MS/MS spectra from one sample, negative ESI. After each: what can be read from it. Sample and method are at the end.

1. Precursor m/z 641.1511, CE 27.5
93.0334 = 20
173.0444 = 23 (C7H9O5-)
175.0392 = 36 (C10H7O3-)
189.0550 = 14 (C11H9O3-)
191.0554 = 53 (C7H11O6-)
243.0293 = 18 (C13H7O5-)
257.0454 = 14 (C14H9O5-)
271.0614 = 16 (C15H11O5-)
297.0407 = 18 (C16H9O6-)
407.0779 = 12 (C22H15O8-)
423.1086 = 100 (C23H19O8-)
424.1109 = 13
449.0876 = 35 (C24H17O9- loss of C7H12O6)
641.1505 = 43 (C31H29O15- precursor)
ID: Ion formula C31H29O15-; adduct and structure open. (p = 0.99).

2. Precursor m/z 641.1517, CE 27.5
85.0283 = 9
109.0283 = 21
161.0234 = 11 (C9H5O3-)
165.0182 = 10
175.0394 = 12 (C10H7O3-)
177.0187 = 10 (C9H5O4-)
189.0183 = 10
191.0553 = 65 (C7H11O6-)
217.0504 = 9 (C12H9O4-)
284.0320 = 10
297.0404 = 14 (C16H9O6-)
423.1081 = 64 (C23H19O8-)
449.0874 = 100 (C24H17O9- loss of C7H12O6)
450.0904 = 14
ID: Ion formula C31H29O15-; adduct and structure open. (p = 1.00).

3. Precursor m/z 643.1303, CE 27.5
71.0489 = 14
95.0490 = 14
97.0283 = 14
133.0286 = 9 (C8H5O2-)
139.0391 = 79 (C7H7O3-)
161.0235 = 42 (C9H5O3-)
165.0184 = 27 (C8H5O4-)
183.0291 = 40 (C8H7O5-)
323.0766 = 9 (C15H15O8-)
437.0877 = 12 (C23H17O9-)
489.1040 = 15 (C23H21O12- loss of C7H6O4)
507.1143 = 100 (C23H23O13- loss of C7H4O3)
508.1188 = 13
643.1334 = 7 (C30H27O16- precursor)
ID: C30H27O16-; most likely C30H28O16 as [M-H]-. No structure assigned. (p = 0.99).

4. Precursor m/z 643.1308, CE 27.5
135.0444 = 6 (C8H7O2-)
151.0028 = 21
178.9979 = 10
243.0297 = 8 (C13H7O5-)
255.0296 = 23
271.0247 = 49
272.0290 = 5
300.0274 = 100 (C15H8O7-•)
301.0348 = 90 (C15H9O7-)
302.0388 = 7
463.0883 = 92 (C21H19O12- loss of C9H8O4)
464.0916 = 11
481.0774 = 20 (C24H17O11- loss of C6H10O5)
643.1292 = 6 (C30H27O16- precursor)
ID: C30H27O16-; most likely C30H28O16 as [M-H]-. No structure assigned. Likely class: Flavonoids. (p = 0.95).

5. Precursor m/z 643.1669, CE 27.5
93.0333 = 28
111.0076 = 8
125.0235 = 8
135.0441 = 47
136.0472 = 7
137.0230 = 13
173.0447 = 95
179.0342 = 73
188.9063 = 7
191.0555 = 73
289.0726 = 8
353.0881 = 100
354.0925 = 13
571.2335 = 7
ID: No confident match or formula.

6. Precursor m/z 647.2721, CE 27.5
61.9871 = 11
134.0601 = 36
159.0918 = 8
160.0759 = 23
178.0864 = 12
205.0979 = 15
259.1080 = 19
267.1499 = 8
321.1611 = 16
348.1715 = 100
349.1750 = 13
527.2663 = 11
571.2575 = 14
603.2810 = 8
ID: No confident match or formula.

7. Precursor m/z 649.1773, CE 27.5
89.0232 = 11
93.0333 = 18
119.0493 = 16 (C8H7O-)
135.0440 = 16
149.0445 = 83 (C5H9O5-)
163.0388 = 14
173.0447 = 100 (C7H9O5-)
179.0342 = 17 (C9H7O4-)
191.0553 = 94 (C7H11O6-)
255.1028 = 38 (C16H15O3-)
311.0773 = 30 (C14H15O8-)
337.0927 = 43 (C16H17O8-)
343.0816 = 39 (C18H15O7-)
649.1769 = 15 (C30H33O16- precursor)
ID: Ion formula C30H33O16-; adduct and structure open. (p = 0.99).

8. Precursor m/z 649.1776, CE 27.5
89.0232 = 10
93.0333 = 33
119.0492 = 16
135.0441 = 63 (C8H7O2-)
149.0445 = 42 (C5H9O5-)
163.0392 = 18 (C9H7O3-)
173.0447 = 100 (C7H9O5-)
179.0341 = 53 (C9H7O4-)
191.0554 = 65 (C7H11O6-)
255.1023 = 23 (C16H15O3-)
311.0780 = 11 (C14H15O8-)
343.0818 = 11 (C18H15O7-)
353.0874 = 27 (C16H17O9-)
649.1769 = 35 (C30H33O16- precursor)
ID: C30H33O16-; most likely C30H34O16 as [M-H]-. No structure assigned. (p = 0.98).

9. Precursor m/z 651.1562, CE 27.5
243.0294 = 7 (C13H7O5-)
255.0297 = 19
271.0247 = 45
272.0293 = 5
300.0274 = 100 (C15H8O7-•)
301.0320 = 10
651.1568 = 34 (C29H31O17- precursor)
ID: C29H31O17-; most likely C29H32O17 as [M-H]-. No structure assigned. Likely class: Flavonoids. (p = 1.00).

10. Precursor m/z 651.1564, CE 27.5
243.0295 = 10 (C13H7O5-)
255.0296 = 23
271.0247 = 54
272.0289 = 5
300.0274 = 100 (C15H8O7-•)
301.0324 = 11
651.1564 = 54 (C29H31O17- precursor)
ID: C29H31O17-; most likely C29H32O17 as [M-H]-. No structure assigned. Likely class: Flavonoids. (p = 1.00).

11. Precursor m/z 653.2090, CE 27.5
227.0708 = 21 (C14H11O3-)
243.1023 = 100 (C15H15O3-)
244.1056 = 8
387.1443 = 5 (C21H23O7-)
405.1553 = 7 (C21H25O8-)
447.1656 = 13 (C23H27O9-)
ID: C30H37O16-; most likely C30H38O16 as [M-H]-. No structure assigned. (p = 0.92).

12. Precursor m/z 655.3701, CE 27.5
136.0520 = 47 (C8H8O2-•)
149.0599 = 9 (C9H9O2-)
150.0678 = 4
162.0679 = 3
164.0832 = 5
165.0913 = 22 (C10H13O2-)
327.2177 = 8 (C18H31O5-)
432.2871 = 5
447.3114 = 18 (C27H43O5-)
448.3155 = 3
492.3092 = 3
493.3171 = 34 (C28H45O7- loss of C6H10O5)
494.3209 = 5
655.3698 = 100 (C34H55O12- precursor)
ID: C34H55O12-; most likely C34H56O12 as [M-H]-. No structure assigned. (p = 0.95).

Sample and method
Source given for the study: Dioscorea bulbifera
Instrument: Q Exactive
Dataset: Reference metabolome of Dioscorea bulbifera, several tissues, redundant spectra removed
